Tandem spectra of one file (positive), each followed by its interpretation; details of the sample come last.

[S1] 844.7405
545.4589 9 C35H61O4+
547.4733 9 C35H63O4+
549.4885 10 C35H65O4+
571.4736 14 C37H63O4+
573.4890 10 C37H65O4+
575.5042 9 C37H67O4+
577.5198 5 C37H69O4+
601.5208 11 C39H69O4+
827.7155 8 C53H95O6+
844.7440 100 C53H98NO6+ (precursor)
Assignment: [M+NH4]+ of TG 50:4, C53H94O6 (rule-based lipid annotation). RT 602 s.

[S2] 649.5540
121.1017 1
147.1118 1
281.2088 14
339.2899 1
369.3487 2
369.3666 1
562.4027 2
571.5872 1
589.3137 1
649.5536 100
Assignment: Unassigned. RT 588 s.

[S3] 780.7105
481.4250 8 C30H57O4+
507.4417 18 C32H59O4+
509.4570 17 C32H61O4+
521.4565 14 C33H61O4+
523.4731 6 C33H63O4+
535.4725 12 C34H63O4+
537.4886 16 C34H65O4+
549.4885 6 C35H65O4+
563.5021 6 C36H67O4+
780.7086 100 C48H94NO6+ (precursor)
Assignment: [M+NH4]+ of TG 45:1, C48H90O6 (rule-based lipid annotation). RT 598 s.

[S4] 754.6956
453.3954 4 C28H53O4+
467.4163 9
481.4268 38 C30H57O4+
495.4412 22 C31H59O4+
509.4580 26 C32H61O4+
523.4769 8
537.4876 16 C34H65O4+
551.4986 9 C35H67O4+
565.5155 5 C36H69O4+
754.6954 100 C46H92NO6+ (precursor)
Assignment: [M+NH4]+ of TG 43:0, C46H88O6 (rule-based lipid annotation). RT 593 s.

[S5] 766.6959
465.3939 11 C29H53O4+
467.4095 20 C29H55O4+
493.4263 37 C31H57O4+
495.4397 8 C31H59O4+
521.4571 11 C33H61O4+
523.4742 15 C33H63O4+
551.5034 21 C35H67O4+
577.5208 10 C37H69O4+
579.5391 5
766.6935 100 C47H92NO6+ (precursor)
Assignment: triacylglycerol; TG 44:1; C47H88O6; [M+NH4]+. RT 593 s.

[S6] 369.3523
133.1016 11 C10H13+
135.1173 22 C10H15+
147.1175 39 C11H15+
149.1330 14 C11H17+
161.1332 38 C12H17+
175.1487 16 C13H19+
215.1806 12 C16H23+
243.2120 13 C18H27+
259.2436 11 C19H31+
369.3536 100 C27H45+ (precursor)
Assignment: Ion formula C27H45+; adduct and structure open. Class: Steroids and steroid derivatives. RT 557 s.

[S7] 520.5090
133.0835 2
252.2700 9 C17H34N+
264.2675 68 C18H34N+
282.2781 9 C18H36NO+
442.7925 2
502.4960 7 C34H64NO+
503.3066 4
503.3222 1
518.8443 2
520.5087 100 C34H66NO2+ (precursor)
Assignment: ceramide; Cer 18:1;O2/16:0; C34H67NO3; [M+H-H2O]+. RT 586 s.

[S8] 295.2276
81.0701 5 C6H9+
93.0691 6 C7H9+
121.0995 6
135.1163 8 C10H15+
151.1111 11 C10H15O+
161.1309 5 C12H17+
179.1424 33 C12H19O+
259.2054 6 C18H27O+
277.2162 100 C18H29O2+
295.2261 33 C18H31O3+ (precursor)
Assignment: Ion formula C18H31O3+; adduct and structure open. RT 567 s.

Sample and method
Organism or sample type: Ovis aries
Study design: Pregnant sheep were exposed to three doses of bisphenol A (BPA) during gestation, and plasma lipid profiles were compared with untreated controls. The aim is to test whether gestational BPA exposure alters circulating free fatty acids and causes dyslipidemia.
Run details: dose: low; material: plasma; treatment: gestational BPA
Title: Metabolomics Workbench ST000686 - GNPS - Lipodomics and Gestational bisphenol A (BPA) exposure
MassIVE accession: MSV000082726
